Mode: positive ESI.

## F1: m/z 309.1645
{"mzs": [128.0705, 84.0808, 130.0497, 135.0027, 70.0654, 225.1231, 273.1436, 130.0863, 80.9478, 213.1237, 147.0769, 208.0606, 225.0865, 85.0284], "intensities": [100, 87, 51, 46, 41, 41, 38, 37, 37, 32, 27, 25, 22, 19], "annotation": ["C6H10NO2+", "C5H10N+", "C5H8NO3+", "C2H3N2O5+", "C4H8N+", "C11H17N2O3+ loss of CH8O4", "C12H21N2O5+ loss of 2 H2O", "C6H12NO2+", "", "C10H17N2O3+ loss of C2H8O4", "C5H11N2O3+", "", "C10H13N2O4+ loss of C2H12O3", "C4H5O2+"]}
Interpretation: Ion C12H25N2O7+, likely [M+H]+ of C12H24N2O7; structure open. It comes off at 25 s.
Chance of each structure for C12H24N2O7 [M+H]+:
  fructosyl-lysine, NC(CCCCNCC(=O)C(O)C(O)C(O)CO)C(=O)O: 30%
  NCCCCC(NCC1(O)OC(CO)C(O)C1O)C(=O)O: 5%
  NCCCCC(NCC(=O)C(O)C(O)C(O)CO)C(=O)O: 5%
  other: 60%

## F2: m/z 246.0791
{"mzs": [125.0597, 97.0648, 200.0739, 72.0810, 118.0862, 246.0792, 132.0655, 84.0444], "intensities": [100, 19, 10, 10, 9, 8, 6, 5], "annotation": ["C7H9O2+", "C6H9O+", "C9H14NO2S+ loss of CH2O2", "C4H10N+", "C5H12NO2+", "C10H16NO4S+ precursor", "C5H10NO3+", "C4H6NO+"]}
Interpretation: Ion C10H16NO4S+, likely [M+H]+ of C10H15NO4S; structure open. Likely class: Carboxylic acids and derivatives. It comes off at 27 s.

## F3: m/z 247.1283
{"mzs": [86.0965, 201.1232, 125.0596, 132.1016, 224.9270, 230.1179, 70.0290, 205.9901, 97.0646, 70.0655, 215.0889, 173.0120, 184.1118, 84.9597], "intensities": [100, 67, 47, 47, 28, 25, 23, 11, 10, 9, 9, 9, 8, 8], "annotation": ["C5H12N+", "C9H17N2O3+ loss of CH2O2", "C7H9O2+", "C6H14NO2+", "", "", "C3H4NO+", "", "C6H9O+", "C4H8N+", "", "", "", ""]}
Interpretation: Ion C10H19N2O5+, likely [M+H]+ of C10H18N2O5; structure open. Likely class: Carboxylic acids and derivatives. It comes off at 39 s.
Chance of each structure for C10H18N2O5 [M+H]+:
  Asp-Ile, CCC(C)C(NC(=O)C(N)CC(=O)O)C(=O)O: 13%
  beta-Aspartylleucine, CC(C)CC(NC(=O)CC(N)C(=O)O)C(=O)O: 8%
  Leu-Asp, CC(C)CC(N)C(=O)NC(CC(=O)O)C(=O)O: 5%
  other: 74%

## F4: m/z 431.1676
{"mzs": [227.0791, 162.0219, 210.0522, 96.0056, 182.0573, 228.0821, 200.0734], "intensities": [100, 12, 11, 8, 6, 5, 5], "annotation": ["C11H12N2NaO2+", "", "C11H9NNaO2+", "C2H3NNaO2+", "C10H9NNaO+", "", ""]}
Interpretation: Composition C22H24N4NaO4+; not identified further. It comes off at 53 s.

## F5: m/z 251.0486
{"mzs": [147.0554, 88.0394, 251.0479, 120.0444, 232.9278, 205.0432, 178.0322, 210.9507, 84.9600, 228.9156, 59.0495, 204.9342, 164.0169, 148.0591], "intensities": [100, 71, 63, 52, 34, 19, 16, 10, 10, 8, 7, 6, 6, 5], "annotation": ["C8H7N2O+", "C3H6NO2+", "C11H11N2O3S+ precursor", "C7H6NO+", "", "C10H9N2OS+ loss of CH2O2", "C9H8NOS+ loss of C2H3NO2", "", "", "", "C3H7O+", "", "C8H6NOS+ loss of C3H5NO2", ""]}
Interpretation: Ion C11H11N2O3S+, likely [M+H]+ of C11H10N2O3S; structure open. It comes off at 95 s.
Chance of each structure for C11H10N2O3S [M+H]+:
  O=C(O)C1CSC2(N1)C(=O)Nc1ccccc12: 11%
  O=C(O)C1CSC2Nc3ccccc3C(=O)N21 (in silico): 7%
  O=C(O)C1CSC(c2nc3ccccc3o2)N1 (in silico): 6%
  other: 76%

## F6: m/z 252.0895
{"mzs": [123.0441, 221.0480, 235.0632, 113.0598, 91.0543, 67.0547, 95.0492, 228.9150, 134.0450, 111.0442], "intensities": [100, 27, 24, 8, 7, 7, 6, 6, 5, 4], "annotation": ["C7H7O2+", "C8H13O5S+ loss of CH5N", "C9H15O5S+ loss of NH3", "C6H9O2+", "C7H7+", "C5H7+", "C6H7O+", "", "C4H8NO4+", "C6H7O2+"]}
Interpretation: Best formula C9H17NO5S as [M+H]+; not identified further. It comes off at 126 s.

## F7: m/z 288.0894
{"mzs": [125.0597, 122.0270, 90.9766, 200.0738, 86.0964, 164.0373, 242.0841, 246.0794, 97.0649, 76.0218, 237.9080, 130.0500, 132.1021, 118.0322], "intensities": [100, 61, 60, 55, 42, 29, 26, 24, 21, 21, 17, 17, 15, 15], "annotation": ["C7H9O2+", "C3H8NO2S+", "", "C9H14NO2S+ loss of C3H4O3", "C5H12N+", "C5H10NO3S+", "C11H16NO3S+ loss of CH2O2", "C10H16NO4S+ loss of C2H2O", "C6H9O+", "C2H6NS+", "", "C5H8NO3+", "C6H14NO2+", "C4H8NOS+"]}
Interpretation: Ion C12H18NO5S+, likely [M+H]+ of C12H17NO5S; structure open. Likely class: Carboxylic acids and derivatives. It comes off at 126 s.

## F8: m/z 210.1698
{"mzs": [59.0496, 117.0908, 151.0390, 80.9478, 186.9652, 99.0441, 84.9598, 87.0442, 149.0599, 193.1437, 192.1016, 176.9808, 165.0070, 135.0804], "intensities": [100, 30, 27, 23, 16, 15, 15, 14, 13, 6, 5, 5, 4, 4], "annotation": ["C3H7O+", "C6H13O2+ loss of C3H11NO2", "", "", "", "C5H7O2+", "", "C4H7O2+", "", "C9H21O4+ loss of NH3", "", "", "", ""]}
Interpretation: Ion C9H24NO4+, likely [M+NH4]+ of C9H20O4; structure open. Likely class: Organooxygen compounds. It comes off at 130 s.
Chance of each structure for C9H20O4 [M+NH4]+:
  2-[2-(2-hydroxypropoxy)propoxy]propan-1-ol, CC(O)COC(C)COC(C)CO: 21%
  other: 79%
